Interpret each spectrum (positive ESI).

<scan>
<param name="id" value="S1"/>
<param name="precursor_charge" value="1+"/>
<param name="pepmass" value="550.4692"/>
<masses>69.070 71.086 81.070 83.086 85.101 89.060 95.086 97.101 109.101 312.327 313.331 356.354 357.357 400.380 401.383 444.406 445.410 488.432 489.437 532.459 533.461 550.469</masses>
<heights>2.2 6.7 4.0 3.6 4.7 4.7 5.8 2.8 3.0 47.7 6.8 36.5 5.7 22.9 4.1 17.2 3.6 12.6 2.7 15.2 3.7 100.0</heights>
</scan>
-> Assigned ions: 356.354 C22H46NO2+, 312.327 C20H42NO+. Best formula C30H63NO7 as [M+H]+; not identified further. Elutes at 5.9 min. CE 30.

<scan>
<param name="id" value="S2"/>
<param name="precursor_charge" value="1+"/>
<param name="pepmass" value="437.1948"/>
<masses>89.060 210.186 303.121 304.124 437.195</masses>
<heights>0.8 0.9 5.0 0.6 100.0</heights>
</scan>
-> The ion is C24H30NaO6+. Estimated probability 0.93. Elutes at 5.9 min. CE 30.
Possible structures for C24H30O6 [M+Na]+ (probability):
0.42 Dimethyldibenzylidene sorbitol, Cc1ccc(C2OC3COC(c4ccc(C)c(C)c4)OC3C(C(O)CO)O2)cc1C
0.09 CCc1ccc(C2OC3COC(c4ccc(CC)cc4)OC3C(C(O)CO)O2)cc1
0.49 not listed

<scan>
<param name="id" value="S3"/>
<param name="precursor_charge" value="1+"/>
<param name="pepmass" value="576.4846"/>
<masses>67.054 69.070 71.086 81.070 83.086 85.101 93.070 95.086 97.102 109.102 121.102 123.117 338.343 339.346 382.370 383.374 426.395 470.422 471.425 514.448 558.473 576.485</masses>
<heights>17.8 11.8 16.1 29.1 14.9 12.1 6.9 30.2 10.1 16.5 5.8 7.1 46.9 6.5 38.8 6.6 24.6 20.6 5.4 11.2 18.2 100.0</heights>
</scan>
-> Ion C32H66NO7+; neutral C32H65NO7, RDBE 1; structure open. Elutes at 6.0 min. CE 30.

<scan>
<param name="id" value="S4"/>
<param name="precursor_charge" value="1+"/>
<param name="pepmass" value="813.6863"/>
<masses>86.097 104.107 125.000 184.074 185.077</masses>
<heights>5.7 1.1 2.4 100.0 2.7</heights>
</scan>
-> sphingomyelin; SM 42:2;O2; C47H93N2O6P; [M+H]+. Elutes at 6.0 min. CE 30.

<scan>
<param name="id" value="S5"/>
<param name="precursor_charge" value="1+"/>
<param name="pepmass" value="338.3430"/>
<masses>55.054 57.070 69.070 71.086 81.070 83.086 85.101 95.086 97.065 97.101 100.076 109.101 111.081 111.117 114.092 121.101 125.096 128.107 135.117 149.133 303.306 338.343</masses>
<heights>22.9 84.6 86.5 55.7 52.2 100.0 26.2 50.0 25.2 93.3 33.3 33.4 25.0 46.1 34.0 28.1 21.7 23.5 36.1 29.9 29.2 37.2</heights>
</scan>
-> The ion is C22H44NO+. Estimated probability 1.00. Elutes at 6.0 min. CE 30.

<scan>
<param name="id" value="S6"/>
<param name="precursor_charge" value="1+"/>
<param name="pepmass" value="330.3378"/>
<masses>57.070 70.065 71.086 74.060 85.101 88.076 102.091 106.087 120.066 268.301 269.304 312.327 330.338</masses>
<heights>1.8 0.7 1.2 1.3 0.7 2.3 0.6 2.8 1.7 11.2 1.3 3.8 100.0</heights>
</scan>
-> The ion is C20H44NO2+. Estimated probability 1.00. Elutes at 5.9 min. CE 30.
Possible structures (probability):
0.32 2-[hexadecyl(2-hydroxyethyl)amino]ethanol, CCCCCCCCCCCCCCCCN(CCO)CCO as [M+H]+
0.03 eicosanoate, CCCCCCCCCCCCCCCCCCCC(=O)O as [M+NH4]+
0.65 not listed

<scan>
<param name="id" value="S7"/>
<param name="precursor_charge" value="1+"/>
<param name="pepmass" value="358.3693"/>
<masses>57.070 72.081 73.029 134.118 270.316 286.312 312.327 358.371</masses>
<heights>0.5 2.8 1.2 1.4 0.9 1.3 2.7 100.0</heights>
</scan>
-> The ion is C22H48NO2+. Estimated probability 0.94. Elutes at 6.0 min. CE 30.

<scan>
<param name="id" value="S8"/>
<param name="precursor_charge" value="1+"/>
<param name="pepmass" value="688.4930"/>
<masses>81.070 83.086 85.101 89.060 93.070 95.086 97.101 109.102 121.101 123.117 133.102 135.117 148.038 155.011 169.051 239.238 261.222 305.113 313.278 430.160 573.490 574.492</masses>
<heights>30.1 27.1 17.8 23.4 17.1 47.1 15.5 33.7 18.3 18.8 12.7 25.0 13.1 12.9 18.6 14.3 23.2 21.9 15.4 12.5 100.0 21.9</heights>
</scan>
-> The ion is C37H71NO8P+. Likely class: Glycerophospholipids. Estimated probability 0.97. Elutes at 6.0 min. CE 30.

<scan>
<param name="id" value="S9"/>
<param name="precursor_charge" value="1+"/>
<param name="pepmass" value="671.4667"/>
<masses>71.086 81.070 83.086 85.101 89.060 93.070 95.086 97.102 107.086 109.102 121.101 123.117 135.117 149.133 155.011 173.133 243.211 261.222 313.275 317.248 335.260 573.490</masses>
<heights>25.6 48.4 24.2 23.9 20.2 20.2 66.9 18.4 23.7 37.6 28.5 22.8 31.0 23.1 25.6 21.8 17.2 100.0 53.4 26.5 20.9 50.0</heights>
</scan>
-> C37H68O8P+; most likely C37H67O8P as [M+H]+. No structure assigned. Likely class: Glycerophospholipids. Estimated probability 0.99. Elutes at 5.9 min. CE 30.

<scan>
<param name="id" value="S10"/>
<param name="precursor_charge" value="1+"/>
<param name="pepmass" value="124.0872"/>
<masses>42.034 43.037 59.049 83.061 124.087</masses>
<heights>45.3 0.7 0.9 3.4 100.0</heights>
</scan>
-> C6H10N3+; most likely C6H9N3 as [M+H]+. No structure assigned. Estimated probability 0.92. Elutes at 6.0 min. CE 30.
Possible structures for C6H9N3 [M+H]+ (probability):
0.43 2,4,6-trimethyl-1,3,5-triazine, Cc1nc(C)nc(C)n1
0.10 3,3'-Iminobispropanenitrile, N#CCCNCCC#N
0.03 2,5-dimethylpyrimidin-4-amine, Cc1ncc(C)c(N)n1
0.44 not listed

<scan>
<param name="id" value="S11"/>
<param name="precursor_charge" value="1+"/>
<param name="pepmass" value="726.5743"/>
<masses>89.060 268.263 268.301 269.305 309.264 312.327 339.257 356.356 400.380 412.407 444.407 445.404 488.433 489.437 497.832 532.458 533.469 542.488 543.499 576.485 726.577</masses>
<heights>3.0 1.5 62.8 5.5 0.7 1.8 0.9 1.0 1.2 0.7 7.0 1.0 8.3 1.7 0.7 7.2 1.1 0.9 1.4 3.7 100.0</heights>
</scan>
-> No confident match or formula. Elutes at 6.0 min. CE 30.

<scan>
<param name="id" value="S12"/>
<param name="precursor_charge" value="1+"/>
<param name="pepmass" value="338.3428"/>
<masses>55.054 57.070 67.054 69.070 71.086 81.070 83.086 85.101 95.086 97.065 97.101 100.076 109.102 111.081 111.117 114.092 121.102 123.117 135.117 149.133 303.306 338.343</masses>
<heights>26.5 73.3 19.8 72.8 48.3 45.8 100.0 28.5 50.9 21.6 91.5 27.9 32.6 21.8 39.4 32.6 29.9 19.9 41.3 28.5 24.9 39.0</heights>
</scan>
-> Fragment formulas: 97.101 C7H13+, 95.086 C7H11+, 83.086 C6H11+, 71.086 C5H11+, 69.070 C5H9+, 57.070 C4H9+. The ion is C22H44NO+. Likely class: Fatty Acyls. Estimated probability 1.00. Elutes at 5.9 min. CE 30.

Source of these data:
Mass spectrometer: Thermo Orbitrap Exploris 120
Group: thermophile
Strain: isolate FR1
Material: sterilized milk culture
Treatment: thermophilic isolate inoculated, 55 C for 48 hours
Method: positive ion mode
Sample: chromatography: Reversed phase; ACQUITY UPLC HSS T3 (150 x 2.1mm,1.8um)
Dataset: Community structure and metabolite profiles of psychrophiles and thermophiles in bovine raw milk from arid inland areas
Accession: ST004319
